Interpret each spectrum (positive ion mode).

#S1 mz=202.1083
• 75.0455	85 C3H7O2+ (C6H9NO2 lost)
• 83.0505	26 C5H7O+ (C4H9NO3 lost)
• 84.0458	100 C4H6NO+ (C5H10O3 lost)
• 86.0978	50 C5H12N+ (C4H4O4 lost)
• 97.0661	22 C6H9O+ (C3H7NO3 lost)
• 98.0614	20 C5H8NO+ (C4H8O3 lost)
• 99.0454	50 C5H7O2+ (C4H9NO2 lost)
• 110.0613	13 C6H8NO+ (C3H8O3 lost)
• 111.0453	24 C6H7O2+ (C3H9NO2 lost)
• 124.0769	14 C7H10NO+ (C2H6O3 lost)
• 125.0609	16 C7H9O2+ (C2H7NO2 lost)
• 128.0719	18 C6H10NO2+ (C3H6O2 lost)
• 142.0874	27 C7H12NO2+ (C2H4O2 lost)
• 202.1087	41 precursor
Call: Ion formula C9H16NO4+; adduct and structure open. Confidence 1.00. Eluted at 2.5 min.

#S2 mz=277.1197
• 74.0614	10 C3H8NO+
• 83.0504	5 C5H7O+ (C9H10N2O3 lost)
• 84.0458	9 C4H6NO+ (C10H11NO3 lost)
• 85.0298	11 C4H5O2+ (C10H12N2O2 lost)
• 111.0454	6 C6H7O2+ (C8H10N2O2 lost)
• 116.0719	5 C5H10NO2+ (C9H7NO2 lost)
• 138.0558	6 C7H8NO2+ (C7H9NO2 lost)
• 144.0667	8 C6H10NO3+ (C8H7NO lost)
• 176.0933	16
• 231.1150	12 C13H15N2O2+ (CH2O2 lost)
• 233.1289	5
• 259.1095	16 C14H15N2O3+ (H2O lost)
• 260.1320	6
• 277.1222	100 precursor
Call: Ion formula C14H17N2O4+; adduct and structure open. Confidence 0.99. Eluted at 2.5 min.

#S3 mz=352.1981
• 74.0614	39 C3H8NO+
• 83.0505	17 C5H7O+
• 84.0458	19 C4H6NO+
• 85.0298	18 C4H5O2+
• 88.0770	32 C4H10NO+
• 98.0613	40 C5H8NO+
• 99.0452	17 C5H7O2+
• 102.0563	20 C4H8NO2+
• 118.0876	21 C5H12NO2+
• 142.0873	20 C7H12NO2+
• 160.0981	100 C7H14NO3+ (C8H16O5 lost)
• 174.1138	41 C8H16NO3+ (C7H14O5 lost)
• 320.1725	21 C14H26NO7+ (CH4O lost)
• 335.1263	44
Call: C15H30NO8+; most likely C15H29NO8 as [M+H]+. No structure assigned. Class: Organooxygen compounds. Confidence 0.90. Eluted at 2.5 min.

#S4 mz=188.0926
• 60.0458	23 C2H6NO+ (C6H8O3 lost)
• 69.0349	10 C4H5O+ (C4H9NO3 lost)
• 82.0665	13 C5H8N+ (C3H6O4 lost)
• 83.0505	48 C5H7O+ (C3H7NO3 lost)
• 84.0457	75 C4H6NO+ (C4H8O3 lost)
• 86.0614	14 C4H8NO+ (C4H6O3 lost)
• 98.0613	10 C5H8NO+ (C3H6O3 lost)
• 110.0613	22 C6H8NO+ (C2H6O3 lost)
• 111.0453	72 C6H7O2+ (C2H7NO2 lost)
• 114.0563	13 C5H8NO2+ (C3H6O2 lost)
• 126.0561	46 C6H8NO2+ (C2H6O2 lost)
• 128.0717	100 C6H10NO2+ (C2H4O2 lost)
• 170.0825	41 C8H12NO3+ (H2O lost)
• 188.0930	17 precursor
Call: Ion formula C8H14NO4+; adduct and structure open. Confidence 1.00. Eluted at 2.5 min.

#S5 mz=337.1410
• 70.0665	7 C4H8N+
• 84.0458	7 C4H6NO+
• 85.0298	8 C4H5O2+
• 110.0615	7 C6H8NO+
• 111.0454	8 C6H7O2+
• 130.0874	7 C6H12NO2+
• 146.0824	14 C6H12NO3+ (C10H9NO3 lost)
• 162.1139	21 C7H16NO3+ (C9H5NO3 lost)
• 301.1203	7 C16H17N2O4+ (2 H2O lost)
• 306.1572	9
• 319.1313	26 C16H19N2O5+ (H2O lost)
• 319.1686	7
• 320.1212	7
• 337.1429	100 precursor
Call: Ion formula C16H21N2O6+; adduct and structure open. Confidence 0.98. Eluted at 2.6 min.

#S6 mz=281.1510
• 72.0822	9 C4H10N+
• 123.0807	6
• 136.0769	11 C8H10NO+ (C6H11NO3 lost)
• 178.0876	4 C10H12NO2+ (C4H9NO2 lost)
• 219.1140	3
• 235.1106	4 C12H15N2O3+ (C2H6O lost)
• 236.1291	8
• 237.1247	4
• 245.1305	14 C14H17N2O2+ (2 H2O lost)
• 263.1052	10
• 263.1414	21 C14H19N2O3+ (H2O lost)
• 264.0857	4
• 264.1228	6
• 281.1530	100 precursor
Call: Ion formula C14H21N2O4+; adduct and structure open. Confidence 1.00. Eluted at 2.6 min.

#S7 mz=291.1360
• 84.0460	6 C4H6NO+
• 86.0980	8 C5H12N+
• 114.0930	7 C6H12NO+ (C9H7NO3 lost)
• 126.0565	12 C6H8NO2+ (C9H11NO2 lost)
• 138.0565	35 C7H8NO2+ (C8H11NO2 lost)
• 144.0671	9 C6H10NO3+ (C9H9NO lost)
• 168.0672	7 C8H10NO3+ (C7H9NO lost)
• 173.1303	8
• 205.0996	8 C11H13N2O2+ (C4H6O2 lost)
• 255.0804	6
• 273.0907	15
• 273.1270	17 C15H17N2O3+ (H2O lost)
• 274.1480	10
• 291.1388	100 precursor
Call: Ion formula C15H19N2O4+; adduct and structure open. Confidence 0.97. Eluted at 2.8 min.

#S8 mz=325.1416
• 136.0772	8 C8H10NO+ (C7H11NO5 lost)
• 218.1193	7 C13H16NO2+ (C2H5NO4 lost)
• 247.1103	6 C13H15N2O3+ (C2H6O3 lost)
• 261.1253	6 C14H17N2O3+ (CH2O2 + H2O lost)
• 262.1083	8
• 275.1059	8 C14H15N2O4+ (CH6O2 lost)
• 279.1371	10 C14H19N2O4+ (CH2O2 lost)
• 289.1210	9 C15H17N2O4+ (2 H2O lost)
• 290.1061	6 C15H16NO5+ (H2O + NH3 lost)
• 293.1166	8 C14H17N2O5+ (CH4O lost)
• 307.0954	7
• 307.1320	47 C15H19N2O5+ (H2O lost)
• 308.1178	13 C15H18NO6+ (NH3 lost)
• 325.1435	100 precursor
Call: C15H21N2O6+; most likely C15H20N2O6 as [M+H]+. No structure assigned. Confidence 0.73. Eluted at 2.9 min.

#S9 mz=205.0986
• 118.0666	9 C8H8N+ (C3H5NO2 lost)
• 126.0566	4
• 126.0929	4
• 132.0823	6 C9H10N+ (C2H3NO2 lost)
• 138.0564	4
• 144.0823	14 C10H10N+ (CH3NO2 lost)
• 146.0616	79 C9H8NO+ (C2H5NO lost)
• 147.0651	5
• 154.0880	3
• 159.0934	10 C10H11N2+ (CH2O2 lost)
• 170.0619	5 C11H8NO+ (H2O + NH3 lost)
• 188.0726	100 C11H10NO2+ (NH3 lost)
• 189.0761	7
• 205.1001	15 precursor
Call: Level 2: Tryptophan | C11H12N2O2 | [M+H]+ | NC(Cc1c[nH]c2ccccc12)C(=O)O Ambiguous: O=C(O)CNCc1c[nH]c2ccccc12 fits too. Eluted at 3.2 min.

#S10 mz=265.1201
• 120.0823	57 C8H10N+ (C5H7NO4 lost)
• 203.1206	7 C12H15N2O+ (CH2O3 lost)
• 204.1039	6 C12H14NO2+ (CH3NO2 lost)
• 219.1175	6
• 220.0987	7 C12H14NO3+ (CH3NO lost)
• 220.1346	6
• 221.1306	9 C12H17N2O2+ (CO2 lost)
• 229.0995	28 C13H13N2O2+ (2 H2O lost)
• 246.1143	7
• 247.1105	61 C13H15N2O3+ (H2O lost)
• 247.1469	20
• 248.0921	13
• 248.1321	12
• 265.1218	100 precursor
Call: Ion formula C13H17N2O4+; adduct and structure open. Confidence 0.99. Eluted at 3.3 min.

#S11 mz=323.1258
• 124.0772	4 C7H10NO+ (C8H9NO5 lost)
• 255.0792	5 C14H11N2O3+ (CH8O3 lost)
• 259.1098	4 C14H15N2O3+ (CH2O2 + H2O lost)
• 260.0950	4 C14H14NO4+ (CH5NO2 lost)
• 263.1055	4 C13H15N2O4+ (C2H4O2 lost)
• 273.0901	10 C14H13N2O4+ (CH6O2 lost)
• 277.1211	8 C14H17N2O4+ (CH2O2 lost)
• 278.1064	4 C14H16NO5+ (CH3NO lost)
• 287.1057	26 C15H15N2O4+ (2 H2O lost)
• 291.1007	7 C14H15N2O5+ (CH4O lost)
• 305.1164	35 C15H17N2O5+ (H2O lost)
• 305.1531	11
• 306.1012	6 C15H16NO6+ (NH3 lost)
• 323.1272	100 precursor
Call: Ion formula C15H19N2O6+; adduct and structure open. Confidence 0.99. Eluted at 3.3 min.

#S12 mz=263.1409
• 70.0667	13 C4H8N+ (C10H11NO3 lost)
• 104.0543	4
• 116.0721	10 C5H10NO2+ (C9H9NO lost)
• 120.0823	9 C8H10N+ (C6H9NO3 lost)
• 158.0980	9 C11H12N+ (C3H7NO3 lost)
• 174.0925	5 C11H12NO+ (C3H7NO2 lost)
• 213.1042	16 C13H13N2O+ (CH6O2 lost)
• 216.1045	10 C13H14NO2+ (CH5NO lost)
• 218.1194	5 C13H16NO2+ (CH3NO lost)
• 231.1151	16 C13H15N2O2+ (CH4O lost)
• 245.0945	5
• 245.1310	22 C14H17N2O2+ (H2O lost)
• 246.1143	12 C14H16NO3+ (NH3 lost)
• 263.1423	100 precursor
Call: Ion formula C14H19N2O3+; adduct and structure open. Confidence 1.00. Eluted at 3.3 min.

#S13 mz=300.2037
• 89.0612	100 C4H9O2+ (piece *CCOCCO)
• 90.0645	3
• 107.0718	3
• 133.0873	52
• 177.1139	15
• 195.1247	3
• 283.1778	33 C12H27O7+ (NH3 lost)
• 284.1811	3
Call: [M+NH4]+ of C12H26O7: Hexaethylene glycol, OCCOCCOCCOCCOCCOCCO. Confidence 0.95. Eluted at 3.3 min.
Possible structures for C12H26O7 [M+NH4]+ (probability): Hexaethylene glycol, OCCOCCOCCOCCOCCOCCO (0.95); none of these (0.05)

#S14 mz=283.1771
• 89.0613	100 C4H9O2+ (piece *CCOCCO)
• 90.0646	3
• 107.0718	4
• 133.0874	40
• 177.1142	7 C8H17O4+ (piece *CCOCCOCCOCCO)
• 283.1736	15
Call: Neutral formula C12H26O7 ([M+H]+); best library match Hexaethylene glycol, SMILES OCCOCCOCCOCCOCCOCCO. Possibly an in-source product of S13. Eluted at 3.4 min.

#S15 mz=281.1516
• 120.0824	19 C8H10N+ (C6H11NO4 lost)
• 134.0827	7 C5H12NO3+ (C9H9NO lost)
• 176.1085	5 C11H14NO+ (C3H7NO3 lost)
• 208.1352	5 C12H18NO2+ (C2H3NO2 lost)
• 220.0987	5 C12H14NO3+ (C2H7NO lost)
• 245.1313	11 C14H17N2O2+ (2 H2O lost)
• 248.0941	16
• 249.1264	5 C13H17N2O3+ (CH4O lost)
• 262.1076	6
• 263.1061	10
• 263.1419	25 C14H19N2O3+ (H2O lost)
• 264.0901	6
• 264.1261	17 C14H18NO4+ (NH3 lost)
• 281.1532	100 precursor
Call: Ion formula C14H21N2O4+; adduct and structure open. Confidence 0.94. Eluted at 3.4 min.
Possible structures for C14H20N2O4 [M+H]+ (probability): 2-[(4-amino-3-methoxybutanoyl)amino]-3-phenylpropanoic acid, COC(CN)CC(=O)NC(Cc1ccccc1)C(=O)O (0.19); NCCCC(NC(Cc1ccccc1)C(=O)O)C(=O)O (0.17); none of these (0.64)

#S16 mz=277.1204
• 85.0300	12 C4H5O2+ (C10H12N2O2 lost)
• 148.0407	6 C8H6NO2+ (C6H11NO2 lost)
• 218.1202	4 C13H16NO2+ (CHNO2 lost)
• 231.1183	5
• 232.0983	4 C13H14NO3+ (CH3NO lost)
• 232.1350	4
• 233.1310	4 C13H17N2O2+ (CO2 lost)
• 245.0952	5 C13H13N2O3+ (CH4O lost)
• 245.1319	6
• 259.1110	9 C14H15N2O3+ (H2O lost)
• 259.1476	7
• 260.0959	4 C14H14NO4+ (NH3 lost)
• 260.1320	6
• 277.1225	100 precursor
Call: Ion formula C14H17N2O4+; adduct and structure open. Confidence 1.00. Eluted at 3.5 min.

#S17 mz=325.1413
• 88.0410	17 C3H6NO2+
• 124.0773	13 C7H10NO+
• 136.0773	19 C8H10NO+ (C7H11NO5 lost)
• 176.0964	14 C10H12N2O+•
• 220.0990	12 C12H14NO3+ (C3H7NO3 lost)
• 255.0824	15
• 262.1106	20 C14H16NO4+ (CH5NO2 lost)
• 279.1365	19 C14H19N2O4+ (CH2O2 lost)
• 280.1214	20 C14H18NO5+ (CH3NO lost)
• 293.1169	16 C14H17N2O5+ (CH4O lost)
• 307.1324	45 C15H19N2O5+ (H2O lost)
• 307.1699	13
• 308.1163	35 C15H18NO6+ (NH3 lost)
• 325.1436	100 precursor
Call: C15H21N2O6+; most likely C15H20N2O6 as [M+H]+. No structure assigned. Confidence 0.91. Eluted at 3.5 min.
Possible structures for C15H20N2O6 [M+H]+ (probability): COc1ccc(CC(NC(=O)CCC(N)C(=O)O)C(=O)O)cc1 (in silico) (0.07); COc1ccc(CC(NC(CCC(N)=O)C(=O)O)C(=O)O)cc1 (in silico) (0.05); COC(=O)C(Cc1ccc(O)cc1)NC(=O)CCC(N)C(=O)O (in silico) (0.03); none of these (0.85)

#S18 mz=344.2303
• 87.0456	3
• 89.0613	100 C4H9O2+ (piece *CCOCCO)
• 90.0646	3
• 133.0874	61
• 134.0907	3
• 177.1140	14 C8H17O4+ (piece *CCOCCOCCOCCO)
• 327.2044	20 C14H31O8+ (NH3 lost)
Call: [M+NH4]+ of C14H30O8: heptaethylene glycol, OCCOCCOCCOCCOCCOCCOCCO. Confidence 0.96. Eluted at 3.6 min.
Possible structures for C14H30O8 [M+NH4]+ (probability): heptaethylene glycol, OCCOCCOCCOCCOCCOCCOCCO (0.96); none of these (0.04)

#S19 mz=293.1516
• 120.0823	4 C8H10N+ (C7H11NO4 lost)
• 126.0929	4 C7H12NO+ (C8H9NO3 lost)
• 146.0827	5 C6H12NO3+ (C9H9NO lost)
• 231.1517	3 C14H19N2O+ (CH2O3 lost)
• 233.1315	6 C13H17N2O2+ (C2H4O2 lost)
• 247.1468	5 C14H19N2O2+ (CH2O2 lost)
• 248.1301	5 C14H18NO3+ (CH3NO lost)
• 249.1622	3 C14H21N2O2+ (CO2 lost)
• 261.1265	6 C14H17N2O3+ (CH4O lost)
• 275.1063	7
• 275.1420	24 C15H19N2O3+ (H2O lost)
• 276.0899	4
• 276.1263	9 C15H18NO4+ (NH3 lost)
• 293.1534	100 precursor
Call: Ion formula C15H21N2O4+; adduct and structure open. Confidence 1.00. Eluted at 3.7 min.

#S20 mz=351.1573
• 120.0823	7 C8H10N+
• 124.0773	6 C7H10NO+
• 274.1111	7 C15H16NO4+ (C2H7NO2 lost)
• 288.1270	7 C16H18NO4+ (CH5NO2 lost)
• 291.1366	7 C15H19N2O4+ (C2H4O2 lost)
• 301.1215	8 C16H17N2O4+ (CH6O2 lost)
• 305.1128	6
• 305.1520	8 C16H21N2O4+ (CH2O2 lost)
• 306.1383	6 C16H20NO5+ (CH3NO lost)
• 319.1319	23 C16H19N2O5+ (CH4O lost)
• 333.1096	11
• 333.1477	30 C17H21N2O5+ (H2O lost)
• 334.1342	15
• 351.1593	100 precursor
Call: Ion formula C17H23N2O6+; adduct and structure open. Confidence 0.98. Eluted at 3.7 min.

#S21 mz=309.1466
• 88.0410	56 C3H6NO2+
• 120.0825	24 C8H10N+ (C7H11NO5 lost)
• 165.0928	14 C10H13O2+ (C5H8N2O3 lost)
• 166.0880	15 C9H12NO2+ (C6H9NO3 lost)
• 192.1039	21 C11H14NO2+ (C4H7NO3 lost)
• 246.1150	15 C14H16NO3+ (CH5NO2 lost)
• 250.1464	25 C14H20NO3+ (CHNO2 lost)
• 252.1257	16 C13H18NO4+ (C2H3NO lost)
• 277.1213	19 C14H17N2O4+ (CH4O lost)
• 291.1003	21
• 291.1366	43 C15H19N2O4+ (H2O lost)
• 292.0850	14
• 292.1215	24 C15H18NO5+ (NH3 lost)
• 309.1483	100 precursor
Call: Ion formula C15H21N2O5+; adduct and structure open. Confidence 1.00. Eluted at 3.8 min.

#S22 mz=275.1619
• 84.0460	30 C4H6NO+ (C8H17NO4 lost)
• 86.0980	100 C5H12N+ (C7H11NO5 lost)
• 87.1013	3
• 130.0514	10 C5H8NO3+ (C7H15NO2 lost)
• 146.1191	68 C7H16NO2+ (C5H7NO3 lost)
• 184.1353	4 C10H18NO2+ (C2H5NO3 lost)
• 198.1145	5 C10H16NO3+ (C2H7NO2 lost)
• 212.1298	5 C11H18NO3+ (CH5NO2 lost)
• 215.1219	6
• 243.1154	17
• 257.0946	5
• 257.1303	7
• 258.1350	11
Call: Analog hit: gamma-Glutamylleucine | CC(C)CC(NC(=O)CCC(N)C(=O)O)C(=O)O | [M+H]+ | delta +14.0157 | +CH2. So [M+H]+ of C12H22N2O5. Suggests one more CH2 (methylated form or homolog). The formula is firmer than the structure. Eluted at 3.9 min.

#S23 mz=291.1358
• 99.0457	29 C5H7O2+ (C10H12N2O2 lost)
• 206.0689	13
• 226.1120	7 C14H14N2O+•
• 231.1181	8
• 240.1279	14
• 245.1297	7
• 246.1143	12 C14H16NO3+ (CH3NO lost)
• 255.1516	12
• 258.1347	9
• 259.1104	11 C14H15N2O3+ (CH4O lost)
• 259.1462	14
• 273.1259	21 C15H17N2O3+ (H2O lost)
• 274.1109	13 C15H16NO4+ (NH3 lost)
• 291.1364	100 precursor
Call: Ion formula C15H19N2O4+; adduct and structure open. Confidence 0.99. Eluted at 4.0 min.

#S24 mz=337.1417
• 232.0987	15 C13H14NO3+ (C3H7NO3 lost)
• 260.0933	15
• 274.1112	16 C15H16NO4+ (CH5NO2 lost)
• 277.1209	20 C14H17N2O4+ (C2H4O2 lost)
• 291.1341	16
• 292.1218	20 C15H18NO5+ (CH3NO lost)
• 305.1164	35 C15H17N2O5+ (CH4O lost)
• 305.1533	19
• 306.1008	17 C15H16NO6+ (CH5N lost)
• 319.1309	43 C16H19N2O5+ (H2O lost)
• 319.1685	21
• 320.1167	32 C16H18NO6+ (NH3 lost)
• 320.1539	16
• 337.1421	100 precursor
Call: Ion formula C16H21N2O6+; adduct and structure open. Confidence 0.95. Eluted at 4.1 min.

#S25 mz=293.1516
• 124.0772	7 C7H10NO+ (C8H11NO3 lost)
• 160.1135	7 C11H14N+ (C4H7NO4 lost)
• 163.0883	20 C9H11N2O+ (C6H10O3 lost)
• 202.0884	9 C12H12NO2+ (C3H9NO2 lost)
• 216.1039	7 C13H14NO2+ (C2H7NO2 lost)
• 234.1146	11 C13H16NO3+ (C2H5NO lost)
• 248.1301	10 C14H18NO3+ (CH3NO lost)
• 261.1259	15 C14H17N2O3+ (CH4O lost)
• 262.1099	68 C14H16NO4+ (CH5N lost)
• 274.1102	6
• 275.1410	14 C15H19N2O3+ (H2O lost)
• 276.1258	17 C15H18NO4+ (NH3 lost)
• 276.1622	8
• 293.1542	100 precursor
Call: C15H21N2O4+; most likely C15H20N2O4 as [M+H]+. No structure assigned. Confidence 0.85. Eluted at 4.2 min.
Possible structures for C15H20N2O4 [M+H]+ (probability): Epiderstatin, CC1CC(C)C(O)=NC1=CC(=O)CC1CC(=O)N=C(O)C1 (0.14); Bripiodionen, CC(C)C1OC(=C2C(=O)C(CC(N)=O)N=C2O)C=CC1C (0.10); none of these (0.76)

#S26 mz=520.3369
• 87.0457	9 C4H7O2+
• 89.0613	100 C4H9O2+ (piece *CCOCCO)
• 131.0718	3 C6H11O3+
• 133.0874	60
• 177.1141	17 C8H17O4+ (piece *CCOCCOCCOCCO)
• 503.3116	8 C22H47O12+ (NH3 lost)
Call: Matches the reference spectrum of undecaethylene glycol. Formula C22H46O12, ion [M+NH4]+, structure OCCOCCOCCOCCOCCOCCOCCOCCOCCOCCOCCO. Eluted at 4.3 min.

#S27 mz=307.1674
• 136.0772	5 C8H10NO+ (C8H13NO3 lost)
• 202.0882	6 C12H12NO2+ (C4H11NO2 lost)
• 230.0835	8 C13H12NO3+ (C3H11NO lost)
• 246.1142	5 C14H16NO3+ (C2H7NO lost)
• 247.1105	11 C13H15N2O3+ (C3H8O lost)
• 248.1314	6 C14H18NO3+ (C2H5NO lost)
• 262.1112	7 C14H16NO4+ (C2H7N lost)
• 275.1068	7
• 275.1423	17 C15H19N2O3+ (CH4O lost)
• 289.1213	7
• 289.1578	40 C16H21N2O3+ (H2O lost)
• 290.1061	8
• 290.1423	6 C16H20NO4+ (NH3 lost)
• 307.1695	100 precursor
Call: Ion formula C16H23N2O4+; adduct and structure open. Confidence 0.97. Eluted at 4.3 min.

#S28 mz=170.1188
• 55.0558	37 C4H7+ (C5H9NO2 lost)
• 67.0558	28 C5H7+ (C4H9NO2 lost)
• 79.0558	42 C6H7+ (C3H9NO2 lost)
• 81.0715	21 C6H9+ (C3H7NO2 lost)
• 83.0871	75 C6H11+ (C3H5NO2 lost)
• 93.0715	21 C7H9+ (C2H7NO2 lost)
• 97.1028	100 C7H13+ (C2H3NO2 lost)
• 107.0871	83 C8H11+ (CH5NO2 lost)
• 124.1136	52 C8H14N+ (CH2O2 lost)
• 125.0976	86 C8H13O+ (CH3NO lost)
• 135.0819	34
• 142.1242	30
• 153.0926	16 C9H13O2+ (NH3 lost)
• 170.1193	53 precursor
Call: Level 3: related to the [M+H-H2O]+ ion of Azelaic acid, O=C(O)CCCCCCCC(=O)O, with +HN -O (-0.9840 Da). Ion formula C9H16NO2+. The formula is firmer than the structure. Eluted at 4.3 min.

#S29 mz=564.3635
• 87.0457	11 C4H7O2+
• 89.0613	100 C4H9O2+ (piece *CCOCCO)
• 107.0719	3
• 131.0718	4 C6H11O3+
• 133.0875	60
• 177.1141	19 C8H17O4+ (piece *CCOCCOCCOCCO)
• 547.3384	6 C24H51O13+ (NH3 lost)
Call: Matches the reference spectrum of dodecaethylene glycol. Formula C24H50O13, ion [M+NH4]+, structure OCCOCCOCCOCCOCCOCCOCCOCCOCCOCCOCCOCCO. Eluted at 4.4 min.

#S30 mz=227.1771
• 84.0824	4 C5H10N+ (C7H13NO2 lost)
• 96.0824	13 C6H10N+ (C6H13NO2 lost)
• 113.1090	6 C6H13N2+ (C6H10O2 lost)
• 114.0929	100 C6H12NO+ (C6H11NO lost)
• 115.0962	6
• 209.1670	15 C12H21N2O+ (H2O lost)
• 227.1774	13 precursor
Call: Ion formula C12H23N2O2+; adduct and structure open. Confidence 0.98. Eluted at 4.5 min.

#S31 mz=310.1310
• 86.0980	27 C5H12N+
• 102.0565	28 C4H8NO2+
• 120.0824	57 C8H10N+ (C7H10O6 lost)
• 136.0772	100 C8H10NO+ (C7H10O5 lost)
• 138.0928	71 C8H12NO+ (C7H8O5 lost)
• 146.1190	24 C7H16NO2+ (C8H4O4 lost)
• 180.1038	43 C10H14NO2+ (C5H6O4 lost)
• 218.1195	23 C13H16NO2+ (C2H4O4 lost)
• 246.1150	29 C14H16NO3+ (CH2O2 + H2O lost)
• 249.1263	21
• 264.1271	23 C14H18NO4+ (CH2O2 lost)
• 292.1221	68 C15H18NO5+ (H2O lost)
• 292.1581	27
• 310.1327	68 precursor
Call: C15H20NO6+; most likely C15H19NO6 as [M+H]+. No structure assigned. Confidence 0.95. Eluted at 4.5 min.

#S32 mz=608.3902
• 87.0457	13 C4H7O2+
• 89.0613	100 C4H9O2+
• 107.0719	3
• 131.0717	4
• 133.0875	59
• 177.1142	18 C8H17O4+
• 591.3643	4
Call: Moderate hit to HO-PEG13-OH, OCCOCCOCCOCCOCCOCCOCCOCCOCCOCCOCCOCCOCCO; C26H54O14 as [M+NH4]+. The formula is firmer than the structure. Eluted at 4.6 min.

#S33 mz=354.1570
• 119.0871	50 C9H11+
• 159.0823	48 C11H11O+ (C6H13NO6 lost)
• 173.0978	47 C12H13O+ (C5H11NO6 lost)
• 189.0928	51 C12H13O2+ (C5H11NO5 lost)
• 203.1085	50 C13H15O2+ (C4H9NO5 lost)
• 231.1033	56 C14H15O3+ (C3H9NO4 lost)
• 276.1266	46 C15H18NO4+ (C2H6O3 lost)
• 291.1267	50 C16H19O5+ (CH5NO2 lost)
• 294.1733	52
• 304.1216	47 C16H18NO5+ (CH6O2 lost)
• 336.1116	52
• 336.1484	94 C17H22NO6+ (H2O lost)
• 337.1378	64
• 354.1593	100 precursor
Call: Ion formula C17H24NO7+; adduct and structure open. Confidence 0.99. Eluted at 4.6 min.

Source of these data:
Listed for the study as a whole: Synechococcus, environmental samples
Mass spectrometer: Q Exactive
Material: marine DOM
Method: Pos mode, MS2
Study: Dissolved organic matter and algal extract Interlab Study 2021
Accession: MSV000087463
